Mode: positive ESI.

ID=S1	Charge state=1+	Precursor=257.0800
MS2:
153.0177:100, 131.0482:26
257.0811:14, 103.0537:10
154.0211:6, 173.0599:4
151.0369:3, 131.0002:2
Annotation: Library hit: Pinocembrin; C15H12O4; [M+H]+; O=C1CC(c2ccccc2)Oc2cc(O)cc(O)c21. tR 5.9 min.
Annotated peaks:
- 103.0537 = C8H7+
- 131.0482 = C9H7O+
- 153.0177 = C7H5O4+
- 173.0599 = C11H9O2+ loss of C4H4O2
- 257.0811 = C15H13O4+ precursor

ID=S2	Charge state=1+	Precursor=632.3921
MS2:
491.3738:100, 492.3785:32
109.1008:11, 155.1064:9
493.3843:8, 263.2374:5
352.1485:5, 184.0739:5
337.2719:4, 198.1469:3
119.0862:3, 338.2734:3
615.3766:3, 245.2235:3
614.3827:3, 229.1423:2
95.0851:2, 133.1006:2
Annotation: Composition C32H59NO9P+; not identified further. tR 7.8 min.
Annotated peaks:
- 109.1008 = C8H13+
- 155.1064 = C9H15O2+
- 184.0739 = C12H10NO+
- 263.2374 = C18H31O+
- 352.1485 = C14H27NO7P+
- 491.3738 = C30H51O5+

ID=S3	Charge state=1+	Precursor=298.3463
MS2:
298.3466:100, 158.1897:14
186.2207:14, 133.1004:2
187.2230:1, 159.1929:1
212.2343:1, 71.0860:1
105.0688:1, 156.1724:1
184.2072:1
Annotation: Composition C20H44N+; not identified further. tR 7.4 min.
Annotated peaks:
- 71.0860 = C5H11+
- 158.1897 = C10H24N+
- 186.2207 = C12H28N+
- 298.3466 = C20H44N+ precursor

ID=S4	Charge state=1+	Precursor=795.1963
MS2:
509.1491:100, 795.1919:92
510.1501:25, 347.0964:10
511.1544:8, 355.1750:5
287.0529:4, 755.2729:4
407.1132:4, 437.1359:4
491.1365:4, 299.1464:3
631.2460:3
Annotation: C33H40NaO21+; most likely C33H40O21 as [M+Na]+. No structure assigned. Class: Flavonoids. tR 3.9 min.
Ranked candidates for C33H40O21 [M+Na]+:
- Kaempferol 3-sophorotrioside, O=c1c(OC2OC(CO)C(O)C(O)C2OC2OC(CO)C(O)C(O)C2OC2OC(CO)C(O)C(O)C2O)c(-c2ccc(O)cc2)oc2cc(O)cc(O)c12: 0.12
- not listed: 0.88
Annotated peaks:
- 347.0964 = C14H19O10+
- 355.1750 = C18H27O7+
- 795.1919 = C33H40NaO21+ precursor

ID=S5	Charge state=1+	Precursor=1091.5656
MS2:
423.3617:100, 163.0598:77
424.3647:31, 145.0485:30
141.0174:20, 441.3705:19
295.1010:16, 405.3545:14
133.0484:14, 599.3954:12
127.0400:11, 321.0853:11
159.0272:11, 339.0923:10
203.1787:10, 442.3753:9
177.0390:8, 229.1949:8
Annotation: C53H87O23+; most likely C53H86O23 as [M+H]+. No structure assigned. tR 4.8 min.
Ranked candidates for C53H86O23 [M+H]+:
- CC1(C)CC(OC2OCC(O)C(O)C2O)C2(C)CCC3(C)C(=CCC4C5(C)CCC(OC6OC(C(=O)O)C(O)C(O)C6OC6OC(CO)C(O)C(O)C6OC6OC(CO)C(O)C(O)C6O)C(C)(CO)C5CCC43C)C2C1 (in silico): 0.09
- CC1(C)CC2C3=CCC4C5(C)CCC(OC6OC(C(=O)O)C(O)C(O)C6OC6OC(CO)C(O)C(O)C6OC6OC(CO)C(O)C(O)C6O)C(C)(CO)C5CCC4(C)C3(C)CCC2(C)CC1OC1OCC(O)C(O)C1O: 0.08
- not listed: 0.83
Annotated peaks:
- 133.0484 = C5H9O4+
- 141.0174 = C6H5O4+
- 145.0485 = C6H9O4+
- 159.0272 = C6H7O5+
- 163.0598 = C6H11O5+
- 177.0390 = C6H9O6+
- 203.1787 = C15H23+
- 229.1949 = C17H25+
- 295.1010 = C11H19O9+
- 339.0923 = C12H19O11+
- 405.3545 = C23H49O5+
- 423.3617 = C30H47O+
- 441.3705 = C30H49O2+

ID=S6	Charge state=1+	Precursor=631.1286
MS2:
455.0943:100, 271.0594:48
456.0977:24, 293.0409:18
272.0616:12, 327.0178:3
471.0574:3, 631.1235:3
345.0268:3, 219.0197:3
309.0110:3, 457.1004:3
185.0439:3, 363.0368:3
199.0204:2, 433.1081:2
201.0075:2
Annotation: C27H28NaO16+; most likely C27H28O16 as [M+Na]+. No structure assigned. tR 3.9 min.
Annotated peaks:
- 271.0594 = C15H11O5+
- 293.0409 = C15H10NaO5+
- 631.1235 = C27H28NaO16+ precursor

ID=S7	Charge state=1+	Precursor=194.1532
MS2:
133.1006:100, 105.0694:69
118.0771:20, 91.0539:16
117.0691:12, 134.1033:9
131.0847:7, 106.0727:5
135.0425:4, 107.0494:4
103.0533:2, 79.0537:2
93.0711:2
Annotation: Composition C12H20NO+; not identified further. Class: Prenol lipids. tR 4.0 min.
Annotated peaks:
- 91.0539 = C7H7+
- 105.0694 = C8H9+ loss of C4H11NO
- 117.0691 = C9H9+ loss of C3H11NO
- 118.0771 = C9H10+•
- 131.0847 = C10H11+ loss of C2H9NO
- 133.1006 = C10H13+ loss of C2H7NO

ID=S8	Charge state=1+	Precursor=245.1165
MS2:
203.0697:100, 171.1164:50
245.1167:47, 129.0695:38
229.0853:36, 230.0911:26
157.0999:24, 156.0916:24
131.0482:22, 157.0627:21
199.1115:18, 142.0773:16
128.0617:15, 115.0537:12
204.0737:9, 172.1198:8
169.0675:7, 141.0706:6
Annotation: Composition C15H17O3+; not identified further. tR 6.4 min.
Annotated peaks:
- 115.0537 = C9H7+
- 128.0617 = C10H8+•
- 129.0695 = C10H9+
- 131.0482 = C9H7O+
- 142.0773 = C11H10+•
- 156.0916 = C12H12+•
- 157.0999 = C12H13+ loss of C3H4O3
- 171.1164 = C13H15+ loss of C2H2O3
- 199.1115 = C14H15O+ loss of CH2O2
- 203.0697 = C12H11O3+ loss of C3H6
- 229.0853 = C14H13O3+ loss of CH4
- 245.1167 = C15H17O3+ precursor

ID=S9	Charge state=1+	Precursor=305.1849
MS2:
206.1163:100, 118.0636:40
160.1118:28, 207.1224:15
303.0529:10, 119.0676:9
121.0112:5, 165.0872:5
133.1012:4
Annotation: C17H25N2O3+; most likely C17H24N2O3 as [M+H]+. No structure assigned. tR 5.0 min.
Annotated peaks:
- 118.0636 = C8H8N+
- 133.1012 = C10H13+
- 160.1118 = C11H14N+
- 206.1163 = C12H16NO2+ loss of C5H9NO

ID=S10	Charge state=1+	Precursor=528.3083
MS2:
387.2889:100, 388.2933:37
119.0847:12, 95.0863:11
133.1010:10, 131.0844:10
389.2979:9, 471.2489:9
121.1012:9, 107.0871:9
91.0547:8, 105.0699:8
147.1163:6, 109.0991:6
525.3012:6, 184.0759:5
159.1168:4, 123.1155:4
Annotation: Composition C27H47NO7P+; not identified further. Class: Glycerophospholipids. tR 6.9 min.
Annotated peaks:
- 91.0547 = C7H7+
- 95.0863 = C7H11+
- 105.0699 = C8H9+
- 119.0847 = C9H11+
- 121.1012 = C9H13+
- 123.1155 = C9H15+
- 131.0844 = C10H11+
- 133.1010 = C10H13+
- 147.1163 = C11H15+
- 159.1168 = C12H15+
- 184.0759 = C12H10NO+
- 387.2889 = C25H39O3+
- 471.2489 = C24H40O7P+ loss of C3H7N

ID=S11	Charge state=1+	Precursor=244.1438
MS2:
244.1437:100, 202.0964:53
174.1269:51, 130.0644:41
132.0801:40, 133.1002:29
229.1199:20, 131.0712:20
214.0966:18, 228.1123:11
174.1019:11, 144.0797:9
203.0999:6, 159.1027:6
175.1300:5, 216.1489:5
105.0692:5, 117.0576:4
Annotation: C14H18N3O+; most likely C14H17N3O as [M+H]+. No structure assigned. tR 4.8 min.
Ranked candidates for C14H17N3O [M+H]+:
- CC(C)c1ccc(C=C2C(=O)N=C(N)N2C)cc1: 0.15
- not listed: 0.85
Annotated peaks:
- 105.0692 = C8H9+
- 130.0644 = C9H8N+
- 132.0801 = C9H10N+
- 133.1002 = C10H13+
- 144.0797 = C10H10N+
- 159.1027 = C11H13N+•
- 174.1019 = C10H12N3+ loss of C4H6O
- 174.1269 = C12H16N+ loss of C2H2N2O
- 202.0964 = C11H12N3O+ loss of C3H6
- 214.0966 = C12H12N3O+ loss of C2H6
- 216.1489 = C13H18N3+ loss of CO
- 228.1123 = C13H14N3O+ loss of CH4
- 229.1199 = C13H15N3O+•
- 244.1437 = C14H18N3O+ precursor

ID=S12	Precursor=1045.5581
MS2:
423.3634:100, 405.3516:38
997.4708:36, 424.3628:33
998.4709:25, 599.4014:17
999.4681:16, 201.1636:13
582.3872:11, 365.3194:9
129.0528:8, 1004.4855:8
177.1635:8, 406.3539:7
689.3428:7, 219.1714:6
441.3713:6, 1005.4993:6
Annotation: Not annotated. tR 5.9 min.

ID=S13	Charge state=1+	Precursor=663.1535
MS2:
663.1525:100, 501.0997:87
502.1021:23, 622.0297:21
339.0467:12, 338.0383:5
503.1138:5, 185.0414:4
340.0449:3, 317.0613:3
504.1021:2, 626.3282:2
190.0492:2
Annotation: Isorhamnetin-3,7-di-O-glucoside, COc1cc(-c2oc3cc(OC4OC(CO)C(O)C(O)C4O)cc(O)c3c(=O)c2OC2OC(CO)C(O)C(O)C2O)ccc1O or a close isomer (C28H32O17, [M+Na]+). Class: Flavonoids. tR 3.8 min.
Ranked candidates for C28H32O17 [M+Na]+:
- Isorhamnetin-3,7-di-O-glucoside, COc1cc(-c2oc3cc(OC4OC(CO)C(O)C(O)C4O)cc(O)c3c(=O)c2OC2OC(CO)C(O)C(O)C2O)ccc1O: 0.11
- COc1ccc(-c2cc(=O)c3c(O)c(OC4OC(CO)C(O)C(O)C4O)c(O)c(OC4OC(CO)C(O)C(O)C4O)c3o2)cc1: 0.05
- COc1cc(-c2oc3cc(O)cc(O)c3c(=O)c2OC2OC(CO)C(O)C(O)C2O)ccc1OC1OC(CO)C(O)C(O)C1O: 0.04
- not listed: 0.80
Annotated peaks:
- 185.0414 = C6H10NaO5+
- 339.0467 = C16H12NaO7+
- 663.1525 = C28H32NaO17+ precursor

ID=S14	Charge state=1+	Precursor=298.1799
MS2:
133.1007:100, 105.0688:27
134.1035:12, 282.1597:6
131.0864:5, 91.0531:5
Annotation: Composition C19H24NO2+; not identified further. tR 5.0 min.
Annotated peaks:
- 91.0531 = C7H7+
- 105.0688 = C8H9+
- 133.1007 = C10H13+

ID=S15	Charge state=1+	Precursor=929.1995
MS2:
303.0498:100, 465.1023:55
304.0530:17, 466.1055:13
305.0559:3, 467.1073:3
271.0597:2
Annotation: Composition C42H41O24+; not identified further. Class: Flavonoids. tR 4.2 min.
Annotated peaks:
- 303.0498 = C15H11O7+
- 465.1023 = C21H21O12+

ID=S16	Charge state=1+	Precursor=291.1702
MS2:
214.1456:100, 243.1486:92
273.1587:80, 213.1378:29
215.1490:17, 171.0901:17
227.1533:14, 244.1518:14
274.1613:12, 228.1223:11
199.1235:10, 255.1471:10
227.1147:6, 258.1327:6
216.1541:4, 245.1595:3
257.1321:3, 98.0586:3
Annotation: C16H23N2O3+; most likely C16H22N2O3 as [M+H]+. No structure assigned. tR 3.8 min.
Annotated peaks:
- 171.0901 = C11H11N2+
- 199.1235 = C13H15N2+ loss of C3H8O3
- 213.1378 = C14H17N2+ loss of C2H6O3
- 214.1456 = C14H18N2+•
- 227.1533 = C15H19N2+ loss of CH2O2 + H2O
- 243.1486 = C15H19N2O+ loss of CH4O2
- 255.1471 = C16H19N2O+ loss of 2 H2O
- 273.1587 = C16H21N2O2+ loss of H2O

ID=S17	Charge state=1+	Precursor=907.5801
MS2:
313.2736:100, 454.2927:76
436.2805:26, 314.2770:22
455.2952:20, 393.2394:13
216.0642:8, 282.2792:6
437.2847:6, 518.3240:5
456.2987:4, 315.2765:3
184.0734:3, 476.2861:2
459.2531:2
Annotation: Composition C42H89N2O14P2+; not identified further. Class: Glycerophospholipids. tR 7.1 min.
Annotated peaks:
- 216.0642 = C12H10NO3+
- 282.2792 = C18H36NO+

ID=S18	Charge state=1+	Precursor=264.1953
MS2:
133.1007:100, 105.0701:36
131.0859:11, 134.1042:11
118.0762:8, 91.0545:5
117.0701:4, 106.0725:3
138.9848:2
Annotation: Composition C16H26NO2+; not identified further. tR 4.7 min.
Annotated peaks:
- 91.0545 = C7H7+
- 105.0701 = C8H9+
- 131.0859 = C10H11+
- 133.1007 = C10H13+

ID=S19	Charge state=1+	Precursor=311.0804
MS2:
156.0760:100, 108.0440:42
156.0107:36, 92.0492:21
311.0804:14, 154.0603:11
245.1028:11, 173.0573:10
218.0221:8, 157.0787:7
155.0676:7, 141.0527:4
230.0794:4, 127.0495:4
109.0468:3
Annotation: Composition C12H15N4O4S+; not identified further. Class: Benzene and substituted derivatives. tR 4.6 min.
Annotated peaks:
- 92.0492 = C6H6N+
- 108.0440 = C6H6NO+
- 154.0603 = C6H8N3O2+
- 156.0107 = C6H6NO2S+
- 156.0760 = C6H10N3O2+
- 218.0221 = C6H8N3O4S+ loss of C6H7N
- 245.1028 = C12H13N4O2+ loss of H2O2S
- 311.0804 = C12H15N4O4S+ precursor

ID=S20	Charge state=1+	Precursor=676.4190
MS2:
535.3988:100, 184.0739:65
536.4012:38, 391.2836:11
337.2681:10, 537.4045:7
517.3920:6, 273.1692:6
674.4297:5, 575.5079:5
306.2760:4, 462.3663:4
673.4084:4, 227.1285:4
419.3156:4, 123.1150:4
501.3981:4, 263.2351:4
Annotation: Composition C34H63NO10P+; not identified further. Class: Glycerophospholipids. tR 7.9 min.
Annotated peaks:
- 184.0739 = C12H10NO+
- 273.1692 = C14H25O5+
- 306.2760 = C20H36NO+
- 391.2836 = C24H39O4+
- 462.3663 = C25H53NO4P+
- 535.3988 = C32H55O6+

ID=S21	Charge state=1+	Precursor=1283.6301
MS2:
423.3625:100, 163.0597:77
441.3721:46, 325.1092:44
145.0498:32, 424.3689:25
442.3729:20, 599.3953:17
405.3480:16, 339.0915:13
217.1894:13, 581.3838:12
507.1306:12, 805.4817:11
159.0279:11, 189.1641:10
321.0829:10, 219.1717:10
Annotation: C60H99O29+; most likely C60H98O29 as [M+H]+. No structure assigned. Class: Prenol lipids. tR 4.6 min.
Annotated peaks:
- 145.0498 = C6H9O4+
- 159.0279 = C6H7O5+
- 163.0597 = C6H11O5+
- 189.1641 = C14H21+
- 339.0915 = C12H19O11+
- 405.3480 = C30H45+
- 423.3625 = C30H47O+
- 424.3689 = C30H48O+•
- 441.3721 = C30H49O2+
- 507.1306 = C20H27O15+

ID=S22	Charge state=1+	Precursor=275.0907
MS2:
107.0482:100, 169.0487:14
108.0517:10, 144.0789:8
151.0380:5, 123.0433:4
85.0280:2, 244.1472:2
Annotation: [M+H]+ of C15H14O5: phloretin, O=C(CCc1ccc(O)cc1)c1c(O)cc(O)cc1O. Class: Linear 1,3-diarylpropanoids. tR 4.3 min.
Ranked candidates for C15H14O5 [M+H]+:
- phloretin, O=C(CCc1ccc(O)cc1)c1c(O)cc(O)cc1O: 0.92
- not listed: 0.08
Annotated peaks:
- 107.0482 = C7H7O+ hydroxybenzyl
- 151.0380 = C8H7O3+
- 169.0487 = C8H9O4+

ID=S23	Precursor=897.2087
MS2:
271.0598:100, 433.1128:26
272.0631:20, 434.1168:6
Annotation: Unknown. tR 4.3 min.

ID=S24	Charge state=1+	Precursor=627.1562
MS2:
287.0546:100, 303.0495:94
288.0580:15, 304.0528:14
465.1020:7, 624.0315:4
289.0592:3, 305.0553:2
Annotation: Composition C27H31O17+; not identified further. Class: Flavonoids. tR 3.8 min.
Annotated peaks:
- 287.0546 = C15H11O6+
- 303.0495 = C15H11O7+
- 465.1020 = C21H21O12+

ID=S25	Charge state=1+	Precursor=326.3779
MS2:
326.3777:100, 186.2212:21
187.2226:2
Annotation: Didecyl-dimethylammonium, CCCCCCCCCC[N+](C)(C)CCCCCCCCCC or a close isomer (C22H48N, [M]+). Class: Organonitrogen compounds. tR 8.1 min.
Ranked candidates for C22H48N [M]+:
- Didecyl-dimethylammonium, CCCCCCCCCC[N+](C)(C)CCCCCCCCCC: 0.96
- not listed: 0.04
Annotated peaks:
- 186.2212 = C12H28N+
- 326.3777 = C22H48N+ precursor

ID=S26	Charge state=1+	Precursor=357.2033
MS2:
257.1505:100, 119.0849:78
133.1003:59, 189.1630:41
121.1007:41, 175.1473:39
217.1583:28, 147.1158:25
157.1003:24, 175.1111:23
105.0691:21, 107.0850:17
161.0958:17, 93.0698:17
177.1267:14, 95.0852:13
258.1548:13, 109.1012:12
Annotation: C20H30NaO4+; most likely C20H30O4 as [M+Na]+. No structure assigned. tR 7.1 min.
Ranked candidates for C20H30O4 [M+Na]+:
- Crispanone, CC=C(C)C(=O)OC1C=C(C)CCC2(O)C(C(C)C)CC(=O)C12C: 0.18
- Lapidine, CC=C(C)C(=O)OC1CC(C)=CC(=O)C2(C)CCC(O)(C(C)C)C12: 0.09
- not listed: 0.73
Annotated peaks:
- 93.0698 = C7H9+
- 95.0852 = C7H11+
- 105.0691 = C8H9+
- 107.0850 = C8H11+
- 109.1012 = C8H13+
- 119.0849 = C9H11+
- 121.1007 = C9H13+
- 133.1003 = C10H13+
- 147.1158 = C11H15+
- 157.1003 = C12H13+
- 161.0958 = C11H13O+
- 175.1111 = C12H15O+
- 175.1473 = C13H19+
- 177.1267 = C12H17O+
- 189.1630 = C14H21+
- 217.1583 = C15H21O+
- 257.1505 = C15H22NaO2+

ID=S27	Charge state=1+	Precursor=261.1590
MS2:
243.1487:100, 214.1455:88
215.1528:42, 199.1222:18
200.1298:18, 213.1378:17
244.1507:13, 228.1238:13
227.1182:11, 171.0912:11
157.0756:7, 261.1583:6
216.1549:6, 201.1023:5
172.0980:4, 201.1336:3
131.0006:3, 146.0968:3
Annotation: C15H21N2O2+; most likely C15H20N2O2 as [M+H]+. No structure assigned. tR 4.0 min.
Annotated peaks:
- 157.0756 = C10H9N2+
- 171.0912 = C11H11N2+ loss of C4H10O2
- 199.1222 = C13H15N2+ loss of C2H6O2
- 200.1298 = C13H16N2+•
- 201.1023 = C12H13N2O+ loss of C3H8O
- 213.1378 = C14H17N2+ loss of CH4O2
- 214.1455 = C14H18N2+•
- 215.1528 = C14H19N2+ loss of CH2O2
- 227.1182 = C14H15N2O+ loss of CH6O
- 228.1238 = C14H16N2O+•
- 243.1487 = C15H19N2O+ loss of H2O
- 261.1583 = C15H21N2O2+ precursor

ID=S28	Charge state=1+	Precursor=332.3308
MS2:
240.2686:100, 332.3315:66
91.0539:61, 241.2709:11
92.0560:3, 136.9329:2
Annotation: Benzyl-dimethyl-tetradecylammonium, CCCCCCCCCCCCCC[N+](C)(C)Cc1ccccc1 or a close isomer (C23H42N, [M]+). Class: Benzene and substituted derivatives. tR 7.7 min.
Ranked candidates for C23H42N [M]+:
- Benzyl-dimethyl-tetradecylammonium, CCCCCCCCCCCCCC[N+](C)(C)Cc1ccccc1: 0.97
- not listed: 0.03
Annotated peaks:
- 91.0539 = C7H7+
- 240.2686 = C16H34N+ loss of C7H8
- 332.3315 = C23H42N+ precursor

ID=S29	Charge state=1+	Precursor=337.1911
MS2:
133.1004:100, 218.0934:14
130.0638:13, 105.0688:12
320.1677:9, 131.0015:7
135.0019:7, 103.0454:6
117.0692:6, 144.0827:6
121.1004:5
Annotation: Level 3: C21H24N2O2 | [M+H]+ | CC(C)c1ccc(CNC(Cc2c[nH]c3ccccc23)C(=O)O)cc1 or isomer. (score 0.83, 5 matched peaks). tR 5.1 min.
Annotated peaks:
- 105.0688 = C8H9+
- 130.0638 = C9H8N+
- 133.1004 = C10H13+

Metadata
Source given for the study: food metagenome
Instrument: maXis
Preparation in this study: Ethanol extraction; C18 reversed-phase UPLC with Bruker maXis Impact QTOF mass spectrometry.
Material: food
Extract: ethanol
Method: C18 RP-UPLC, Bruker maXis Impact QTOF
Data set: ONR - Human Diet - QTOF
Tags: food
